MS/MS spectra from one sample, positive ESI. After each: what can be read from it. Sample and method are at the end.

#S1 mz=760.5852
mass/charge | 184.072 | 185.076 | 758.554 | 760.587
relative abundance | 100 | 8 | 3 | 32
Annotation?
Lipid: PC 34:1 (C42H82NO8P, [M+H]+). Elutes at 341 s.
Fragment ions: 184.072 = C5H15NO4P+; 760.587 = precursor

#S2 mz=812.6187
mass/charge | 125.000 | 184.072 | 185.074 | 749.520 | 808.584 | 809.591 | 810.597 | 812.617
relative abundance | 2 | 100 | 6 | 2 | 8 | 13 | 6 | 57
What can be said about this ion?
PC 38:3, C46H86NO8P, [M+H]+; phosphatidylcholine by its class-specific fragments. Only the total of carbons and double bonds is known. Elutes at 342 s.
Fragment ions: 184.072 = C5H15NO4P+; 812.617 = precursor

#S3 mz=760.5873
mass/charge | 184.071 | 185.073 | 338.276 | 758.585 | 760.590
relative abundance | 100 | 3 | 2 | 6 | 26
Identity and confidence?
Lipid: PC 34:1 (C42H82NO8P, [M+H]+). Elutes at 350 s.
Fragment ions: 184.071 = C5H15NO4P+; 760.590 = precursor

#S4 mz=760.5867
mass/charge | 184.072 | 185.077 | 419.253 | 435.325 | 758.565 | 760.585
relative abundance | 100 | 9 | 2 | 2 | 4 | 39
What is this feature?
phosphatidylcholine; PC 34:1; C42H82NO8P; [M+H]+. Sum composition; the individual chains are not resolved. Elutes at 352 s.
Fragment ions: 184.072 = C5H15NO4P+; 760.585 = precursor

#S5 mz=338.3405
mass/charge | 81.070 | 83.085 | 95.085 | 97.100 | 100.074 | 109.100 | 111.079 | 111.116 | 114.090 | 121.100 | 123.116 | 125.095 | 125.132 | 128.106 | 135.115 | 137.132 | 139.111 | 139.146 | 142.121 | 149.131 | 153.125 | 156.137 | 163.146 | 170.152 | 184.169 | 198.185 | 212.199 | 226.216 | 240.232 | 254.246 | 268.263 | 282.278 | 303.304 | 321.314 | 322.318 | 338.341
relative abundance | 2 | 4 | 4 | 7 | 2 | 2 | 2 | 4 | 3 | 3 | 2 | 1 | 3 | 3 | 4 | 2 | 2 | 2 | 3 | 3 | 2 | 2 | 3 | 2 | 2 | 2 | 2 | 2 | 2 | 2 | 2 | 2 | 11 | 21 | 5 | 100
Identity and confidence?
C22H43NO, seen as [M+H]+: FA 22:1 amide. Elutes at 357 s.
Fragment ions: 81.070 = C6H9+; 83.085 = C6H11+; 95.085 = C7H11+; 97.100 = C7H13+; 100.074 = C5H10NO+; 109.100 = C8H13+; 111.079 = C7H11O+; 111.116 = C8H15+; 114.090 = C6H12NO+; 121.100 = C9H13+; 123.116 = C9H15+; 125.095 = C8H13O+; 125.132 = C9H17+; 128.106 = C7H14NO+; 135.115 = C10H15+; 137.132 = C10H17+; 139.111 = C9H15O+; 139.146 = C10H19+; 142.121 = C8H16NO+; 149.131 = C11H17+; 153.125 = C10H17O+; 156.137 = C9H18NO+; 163.146 = C12H19+; 170.152 = C10H20NO+; 184.169 = C11H22NO+; 198.185 = C12H24NO+; 212.199 = C13H26NO+; 226.216 = C14H28NO+; 240.232 = C15H30NO+; 254.246 = C16H32NO+; 268.263 = C17H34NO+; 282.278 = C18H36NO+; 303.304 = C22H39+; 321.314 = C22H41O+; 338.341 = precursor

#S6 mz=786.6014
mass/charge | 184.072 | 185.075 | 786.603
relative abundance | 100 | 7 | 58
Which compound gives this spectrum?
[M+H]+ of PC 36:2, C44H84NO8P (rule-based lipid annotation). Elutes at 361 s.
Fragment ions: 184.072 = C5H15NO4P+; 786.603 = precursor

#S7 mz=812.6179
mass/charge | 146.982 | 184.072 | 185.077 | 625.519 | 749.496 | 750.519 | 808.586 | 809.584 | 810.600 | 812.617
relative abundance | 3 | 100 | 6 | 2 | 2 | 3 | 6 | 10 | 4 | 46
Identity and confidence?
Ion C46H87NO8P+, likely [M+H]+ of C46H86NO8P; structure open. Elutes at 361 s.
Fragment ions: 184.072 = C5H15NO4P+; 812.617 = precursor

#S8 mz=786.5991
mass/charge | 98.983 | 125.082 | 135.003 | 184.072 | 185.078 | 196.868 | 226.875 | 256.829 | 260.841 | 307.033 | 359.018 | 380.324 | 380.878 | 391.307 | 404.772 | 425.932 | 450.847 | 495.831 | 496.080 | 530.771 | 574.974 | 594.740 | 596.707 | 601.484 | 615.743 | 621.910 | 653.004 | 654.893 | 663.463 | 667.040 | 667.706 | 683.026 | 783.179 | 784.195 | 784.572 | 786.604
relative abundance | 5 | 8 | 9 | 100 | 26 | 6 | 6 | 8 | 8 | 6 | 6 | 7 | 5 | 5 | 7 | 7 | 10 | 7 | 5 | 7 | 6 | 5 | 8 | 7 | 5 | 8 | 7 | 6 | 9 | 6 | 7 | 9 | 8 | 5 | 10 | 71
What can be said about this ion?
Lipid: PC 36:2 (C44H84NO8P, [M+H]+). Only the total of carbons and double bonds is known. Elutes at 442 s.
Fragment ions: 98.983 = H4O4P+; 184.072 = C5H15NO4P+; 380.324 = C20H47NO3P+; 786.604 = precursor

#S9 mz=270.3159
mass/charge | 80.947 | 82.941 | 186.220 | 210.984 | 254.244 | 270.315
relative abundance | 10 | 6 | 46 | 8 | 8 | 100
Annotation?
Composition C18H40N+; not identified further. Likely class: Organonitrogen compounds. Elutes at 445 s.
Fragment ions: 186.220 = C12H28N+; 270.315 = precursor

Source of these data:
Source: Homo sapiens
Instrument: maXis
Data set: DrugMetabolism
Tags: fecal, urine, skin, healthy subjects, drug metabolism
